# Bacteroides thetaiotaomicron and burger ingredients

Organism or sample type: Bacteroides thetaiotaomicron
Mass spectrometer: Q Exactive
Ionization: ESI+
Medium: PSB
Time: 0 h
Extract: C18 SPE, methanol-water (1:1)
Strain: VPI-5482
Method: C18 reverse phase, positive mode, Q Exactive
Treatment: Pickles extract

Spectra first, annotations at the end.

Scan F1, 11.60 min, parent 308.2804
strong (>30%): 89.060 133.086 151.097 [C6H15O4+] 291.253 [C16H35O4+ loss of NH3]
medium (5-30%): 57.070 [C4H9+] 71.086 [C5H11+] 85.101 [C6H13+] 98.984
weak (<5%): 91.055 [C7H7+] 107.071 [C4H11O3+] 117.055 [C5H9O3+] 229.217 [C14H29O2+ loss of C2H9NO2]
Scan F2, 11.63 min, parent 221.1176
strong (>30%): 161.096 [C11H13O+ loss of C2H4O2] 165.055 [C9H9O3+ loss of C4H8] 175.112 [C12H15O+ loss of CH2O2] 179.107 [C11H15O2+ loss of C2H2O] 203.107 [C13H15O2+ loss of H2O] 221.118 [C13H17O3+ (precursor)]
medium (5-30%): 55.018 [C3H3O+] 57.070 [C4H9+] 105.070 [C8H9+] 137.060 [C8H9O2+ loss of C5H8O]
Scan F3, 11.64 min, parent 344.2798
strong (>30%): 67.055 [C5H7+] 71.050 [C4H7O+] 81.070 [C6H9+] 93.070 [C7H9+] 95.086 [C7H11+] 109.101 [C8H13+] 135.117 [C10H15+] 139.112 [C9H15O+] 155.107 [C9H15O2+] 155.143 [C10H19O+] 173.118 [C9H17O3+] 277.217 [C18H29O2+ loss of CH9NO2]
medium (5-30%): 69.070 [C5H9+] 79.055 [C6H7+] 83.086 [C6H11+] 107.086 [C8H11+] 119.086 [C9H11+] 123.117 [C9H15+] 133.101 [C10H13+] 149.133 [C11H17+] 195.138 295.228 [C18H31O3+ loss of CH7NO]
Scan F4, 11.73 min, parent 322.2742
strong (>30%): 62.061 [C2H8NO+] 97.101 [C7H13+] 263.237 [C18H31O+ loss of C2H5NO]
medium (5-30%): 55.055 [C4H7+] 57.070 [C4H9+] 67.055 [C5H7+] 69.070 [C5H9+] 81.070 [C6H9+] 83.086 [C6H11+] 93.070 [C7H9+] 95.086 [C7H11+] 109.101 [C8H13+] 111.117 [C8H15+] 121.102 [C9H13+] 133.101 [C10H13+] 135.117 [C10H15+] 147.117 [C11H15+] 149.133 [C11H17+] 161.133 [C12H17+] 245.227 [C18H29+ loss of C2H7NO2] 281.248 [C18H33O2+ loss of C2H3N] 299.062
Scan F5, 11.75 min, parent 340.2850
strong (>30%): 277.217 [C18H29O2+ loss of C2H9NO]
medium (5-30%): 67.055 [C5H7+] 69.070 [C5H9+] 81.070 [C6H9+] 93.070 [C7H9+] 95.049 [C6H7O+] 107.086 [C8H11+] 133.101 [C10H13+] 147.117 [C11H15+] 149.133 [C11H17+] 151.112 [C10H15O+] 161.133 [C12H17+] 241.195 [C18H25+ loss of C2H13NO3] 295.227 [C18H31O3+ loss of C2H7N]
weak (<5%): 79.054 [C6H7+] 109.101 [C8H13+] 125.096 [C8H13O+] 135.117 [C10H15+] 259.206 [C18H27O+ loss of C2H11NO2]
Scan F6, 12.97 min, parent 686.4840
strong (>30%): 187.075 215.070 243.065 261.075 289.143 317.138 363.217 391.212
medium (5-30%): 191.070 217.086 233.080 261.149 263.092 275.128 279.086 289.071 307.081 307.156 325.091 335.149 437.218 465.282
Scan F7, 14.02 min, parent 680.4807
strong (>30%): 57.070 [C4H9+] 383.142 [C22H24O4P+] 439.205 [C26H32O4P+] 495.267 [C30H40O4P+] 551.331 [C34H48O4P+]
medium (5-30%): 327.079 [C18H16O4P+] 413.407 607.395 663.463
weak (<5%): 94.931 107.028 112.059 161.119 448.662 522.819 570.102

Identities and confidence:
F1 (308.2804): Likely formula C16H34O4 ([M+NH4]+, ion C16H38NO4+).
Candidates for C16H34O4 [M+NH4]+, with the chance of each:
2-[2-(2-decoxyethoxy)ethoxy]ethanol, CCCCCCCCCCOCCOCCOCCO (0.49)
2-[2-[2-(8-methylnonoxy)ethoxy]ethoxy]ethanol, CC(C)CCCCCCCOCCOCCOCCO (0.14)
2-[2-[2-(3-methylnonoxy)ethoxy]ethoxy]ethanol, CCCCCCC(C)CCOCCOCCOCCO (0.06)
2-[2-[2-(7-methylnonoxy)ethoxy]ethoxy]ethanol, CCC(C)CCCCCCOCCOCCOCCO (0.04)
other (0.27)
F2 (221.1176): Likely formula C13H16O3 ([M+H]+, ion C13H17O3+). Estimated probability 0.81.
Candidates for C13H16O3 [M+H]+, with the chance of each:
CC(=O)C=CC12OC1(C)C=CC(=O)C2(C)C (0.29)
7-tert-butyl-1-oxaspiro[4.5]deca-6,9-diene-2,8-dione, CC(C)(C)C1=CC2(C=CC1=O)CCC(=O)O2 (0.05)
other (0.66)
F3 (344.2798): Ion formula C19H38NO4+; adduct and structure open. Estimated probability 1.00.
F4 (322.2742): Level 3: NAE 18:3 | C20H35NO2 | [M+H]+. The chain is known only by its carbons and double bonds.
F5 (340.2850): Likely formula C20H34O3 ([M+NH4]+, ion C20H38NO3+). Estimated probability 0.94.
F6 (686.4840): No confident match or formula.
F7 (680.4807): Tris(2,4-di-tert-butylphenyl)phosphate, CC(C)(C)c1ccc(OP(=O)(Oc2ccc(C(C)(C)C)cc2C(C)(C)C)Oc2ccc(C(C)(C)C)cc2C(C)(C)C)c(C(C)(C)C)c1 or a close isomer (C42H63O4P, [M+NH4]+).
Candidates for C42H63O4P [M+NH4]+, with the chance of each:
Tris(2,4-di-tert-butylphenyl)phosphate, CC(C)(C)c1ccc(OP(=O)(Oc2ccc(C(C)(C)C)cc2C(C)(C)C)Oc2ccc(C(C)(C)C)cc2C(C)(C)C)c(C(C)(C)C)c1 (0.49)
other (0.51)
